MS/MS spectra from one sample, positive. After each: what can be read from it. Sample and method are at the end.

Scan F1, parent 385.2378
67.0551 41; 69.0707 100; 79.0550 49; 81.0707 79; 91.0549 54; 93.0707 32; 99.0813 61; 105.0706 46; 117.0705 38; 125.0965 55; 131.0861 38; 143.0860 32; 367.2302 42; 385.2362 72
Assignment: No annotation. Eluted at 891 s.

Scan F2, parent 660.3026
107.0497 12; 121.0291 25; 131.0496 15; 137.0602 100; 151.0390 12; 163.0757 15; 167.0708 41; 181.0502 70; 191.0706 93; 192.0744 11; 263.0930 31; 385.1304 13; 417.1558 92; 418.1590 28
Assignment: Ion C34H46NO12+, likely [M+NH4]+ of C34H42O12; structure open. Confidence 0.99. Eluted at 897 s.
Candidates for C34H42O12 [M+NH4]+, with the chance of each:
  CCOC(c1ccc(O)c(OC)c1)C(CO)Oc1c(OC)cc(C2OCC3C(c4cc(OC)c(O)c(OC)c4)OCC23)cc1OC (in silico): 0.10
  none of these: 0.90
Assigned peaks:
  m/z 107.0497 C7H7O+
  m/z 121.0291 C7H5O2+
  m/z 131.0496 C9H7O+
  m/z 137.0602 C8H9O2+
  m/z 151.0390 C8H7O3+
  m/z 163.0757 C10H11O2+
  m/z 167.0708 C9H11O3+
  m/z 181.0502 C9H9O4+
  m/z 191.0706 C11H11O3+
  m/z 263.0930 C14H15O5+
  m/z 385.1304 C21H21O7+
  m/z 417.1558 C22H25O8+

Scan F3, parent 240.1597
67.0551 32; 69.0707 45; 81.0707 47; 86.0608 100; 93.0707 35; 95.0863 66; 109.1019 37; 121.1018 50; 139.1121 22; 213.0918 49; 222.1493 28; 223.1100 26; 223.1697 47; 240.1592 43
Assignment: Ion formula C13H22NO3+; adduct and structure open. Confidence 0.94. Eluted at 891 s.
Assigned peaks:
  m/z 67.0551 C5H7+
  m/z 69.0707 C5H9+
  m/z 81.0707 C6H9+
  m/z 86.0608 C4H8NO+
  m/z 93.0707 C7H9+
  m/z 95.0863 C7H11+
  m/z 109.1019 C8H13+
  m/z 121.1018 C9H13+
  m/z 139.1121 C9H15O+
  m/z 222.1493 C13H20NO2+
  m/z 240.1592 C13H22NO3+ (precursor)

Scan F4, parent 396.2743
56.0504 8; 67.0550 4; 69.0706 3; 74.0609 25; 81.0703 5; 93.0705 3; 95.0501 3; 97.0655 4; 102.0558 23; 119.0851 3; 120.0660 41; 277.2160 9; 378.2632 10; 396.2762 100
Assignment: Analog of FA 18:3 amide of threonine; mass difference +15.9949, +O. Ion C22H38NO5+, neutral C22H37NO5. Treat the relationship as a lead only. Eluted at 898 s.
Assigned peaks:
  m/z 56.0504 C3H6N+
  m/z 67.0550 C5H7+
  m/z 69.0706 C5H9+
  m/z 74.0609 C3H8NO+
  m/z 81.0703 C6H9+
  m/z 93.0705 C7H9+
  m/z 95.0501 C6H7O+
  m/z 97.0655 C6H9O+
  m/z 102.0558 C4H8NO2+
  m/z 120.0660 C4H10NO3+
  m/z 396.2762 C22H38NO5+ (precursor)

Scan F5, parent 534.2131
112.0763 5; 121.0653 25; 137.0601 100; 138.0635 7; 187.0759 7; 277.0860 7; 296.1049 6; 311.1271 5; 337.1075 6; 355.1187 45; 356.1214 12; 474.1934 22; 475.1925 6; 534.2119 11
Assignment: Ion C30H32NO8+, likely [M+H]+ of C30H31NO8; structure open. Confidence 0.96. Eluted at 898 s.
Assigned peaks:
  m/z 112.0763 C6H10NO+
  m/z 121.0653 C8H9O+
  m/z 137.0601 C8H9O2+
  m/z 187.0759 C12H11O2+
  m/z 355.1187 C20H19O6+
  m/z 474.1934 C28H28NO6+
  m/z 534.2119 C30H32NO8+ (precursor)

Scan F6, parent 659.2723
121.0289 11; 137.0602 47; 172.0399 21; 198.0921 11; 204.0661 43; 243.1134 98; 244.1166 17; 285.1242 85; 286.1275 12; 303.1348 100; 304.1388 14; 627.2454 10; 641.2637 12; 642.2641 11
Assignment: Ion C35H39N4O9+, likely [M+H]+ of C35H38N4O9; structure open. Confidence 0.93. Eluted at 893 s.
Candidates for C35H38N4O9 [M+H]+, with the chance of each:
  COC(=O)C1C(=O)c2c([nH]c(Cc3[nH]c(C=O)c(C)c3CCO)c2C)C1c1[nH]c(C=C2NC(=O)C(C3CO3)=C2C)c(C)c1CCC(=O)O (in silico): 0.10
  none of these: 0.90
Assigned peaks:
  m/z 121.0289 C7H5O2+
  m/z 137.0602 C8H9O2+
  m/z 172.0399 C10H6NO2+
  m/z 198.0921 C13H12NO+
  m/z 204.0661 C11H10NO3+
  m/z 243.1134 C14H15N2O2+
  m/z 285.1242 C16H17N2O3+
  m/z 303.1348 C16H19N2O4+
  m/z 641.2637 C35H37N4O8+

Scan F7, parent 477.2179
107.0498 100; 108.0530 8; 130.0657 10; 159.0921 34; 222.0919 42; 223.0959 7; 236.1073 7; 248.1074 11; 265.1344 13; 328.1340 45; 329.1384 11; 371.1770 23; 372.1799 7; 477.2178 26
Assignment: Ion C31H29N2O3+, likely [M+H]+ of C31H28N2O3; structure open. Confidence 0.91. Eluted at 890 s.
Assigned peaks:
  m/z 107.0498 C7H7O+
  m/z 130.0657 C9H8N+
  m/z 159.0921 C10H11N2+
  m/z 222.0919 C15H12NO+
  m/z 248.1074 C17H14NO+
  m/z 265.1344 C17H17N2O+
  m/z 328.1340 C22H18NO2+
  m/z 371.1770 C24H23N2O2+
  m/z 477.2178 C31H29N2O3+ (precursor)

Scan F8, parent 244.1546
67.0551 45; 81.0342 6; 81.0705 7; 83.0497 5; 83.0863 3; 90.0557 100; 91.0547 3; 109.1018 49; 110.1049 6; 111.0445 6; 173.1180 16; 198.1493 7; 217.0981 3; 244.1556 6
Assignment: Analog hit: 3-hydroxynonanoyl alanine | CCCCCCC(O)CC(=O)NC(C)C(=O)O | [M+H]+ | delta -2.0157 | -H2. Formula C12H21NO4, [M+H]+. The scaffold is a hypothesis. Eluted at 890 s.
Assigned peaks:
  m/z 67.0551 C5H7+
  m/z 81.0342 C5H5O+
  m/z 81.0705 C6H9+
  m/z 83.0497 C5H7O+
  m/z 90.0557 C3H8NO2+
  m/z 91.0547 C7H7+
  m/z 109.1018 C8H13+
  m/z 198.1493 C11H20NO2+
  m/z 244.1556 C12H22NO4+ (precursor)

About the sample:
Organism or sample type: Cyrtopodium glutiniferum
Acquired on: Q Exactive Plus
Preparation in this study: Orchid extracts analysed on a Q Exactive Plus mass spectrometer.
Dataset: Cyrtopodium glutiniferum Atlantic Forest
